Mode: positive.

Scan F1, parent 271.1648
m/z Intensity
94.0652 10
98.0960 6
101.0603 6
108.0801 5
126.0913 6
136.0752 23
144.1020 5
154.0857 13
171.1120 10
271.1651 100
C13H23N2O4+; most likely C13H22N2O4 as [M+H]+. No structure assigned. Confidence 0.77. Eluted at 3.4 min.
Peaks:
m/z 94.0652 C6H8N+
m/z 98.0960 C6H12N+
m/z 101.0603 C5H9O2+
m/z 108.0801 C7H10N+
m/z 126.0913 C7H12NO+
m/z 136.0752 C8H10NO+
m/z 144.1020 C7H14NO2+
m/z 154.0857 C8H12NO2+
m/z 171.1120 C8H15N2O2+
m/z 271.1651 C13H23N2O4+ precursor
Structure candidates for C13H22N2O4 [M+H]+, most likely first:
0.10 O=C(O)CCCCN=CCC=NCCCCC(=O)O (in silico)
0.90 something else

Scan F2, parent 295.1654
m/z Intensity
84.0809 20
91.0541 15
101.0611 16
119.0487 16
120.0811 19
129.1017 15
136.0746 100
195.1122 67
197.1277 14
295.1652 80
C15H23N2O4+; most likely C15H22N2O4 as [M+H]+. No structure assigned. Class: Carboxylic acids and derivatives. Confidence 0.86. Eluted at 3.5 min.
Peaks:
m/z 84.0809 C5H10N+
m/z 91.0541 C7H7+
m/z 119.0487 C8H7O+
m/z 120.0811 C8H10N+
m/z 129.1017 C6H13N2O+
m/z 136.0746 C8H10NO+
m/z 195.1122 C10H15N2O2+
m/z 197.1277 C10H17N2O2+ (loss of C5H6O2)
m/z 295.1652 C15H23N2O4+ precursor

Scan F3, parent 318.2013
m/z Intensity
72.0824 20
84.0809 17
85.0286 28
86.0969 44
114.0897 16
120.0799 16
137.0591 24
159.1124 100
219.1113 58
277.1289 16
The ion is C14H28N3O5+. This ion alone may not settle the call. Confidence 0.91. Eluted at 3.5 min.
Peaks:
m/z 84.0809 C5H10N+
m/z 85.0286 C4H5O2+
m/z 86.0969 C5H12N+
m/z 120.0799 C8H10N+
m/z 137.0591 C8H9O2+
m/z 159.1124 C7H15N2O2+
m/z 219.1113 C12H15N2O2+ (loss of C2H13NO3)

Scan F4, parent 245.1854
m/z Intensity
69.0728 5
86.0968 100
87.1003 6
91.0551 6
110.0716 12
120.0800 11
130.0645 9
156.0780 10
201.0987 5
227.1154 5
C12H25N2O3+; most likely C12H24N2O3 as [M+H]+. No structure assigned. Class: Carboxylic acids and derivatives. Confidence 0.96. Eluted at 3.5 min.
Peaks:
m/z 86.0968 C5H12N+
m/z 120.0800 C8H10N+
m/z 130.0645 C9H8N+

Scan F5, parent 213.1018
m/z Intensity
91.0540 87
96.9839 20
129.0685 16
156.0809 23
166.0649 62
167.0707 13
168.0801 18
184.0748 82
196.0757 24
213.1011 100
Ion C13H13N2O+; neutral C13H12N2O, RDBE 9; structure open. Eluted at 3.5 min.
Peaks:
m/z 91.0540 C7H7+
m/z 156.0809 C11H10N+ (loss of C2H3NO)
m/z 166.0649 C12H8N+ (loss of CH5NO)
m/z 168.0801 C12H10N+ (loss of CH3NO)
m/z 184.0748 C12H10NO+ (loss of CH3N)
m/z 196.0757 C13H10NO+ (loss of NH3)
m/z 213.1011 C13H13N2O+ precursor

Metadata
Organism or sample type: Mus musculus
Instrument: maXis
Preparation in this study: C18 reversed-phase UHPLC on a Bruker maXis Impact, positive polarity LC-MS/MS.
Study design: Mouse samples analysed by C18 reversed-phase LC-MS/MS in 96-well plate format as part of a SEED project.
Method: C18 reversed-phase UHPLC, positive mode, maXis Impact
Dataset: SEED - select analysis files
Accession: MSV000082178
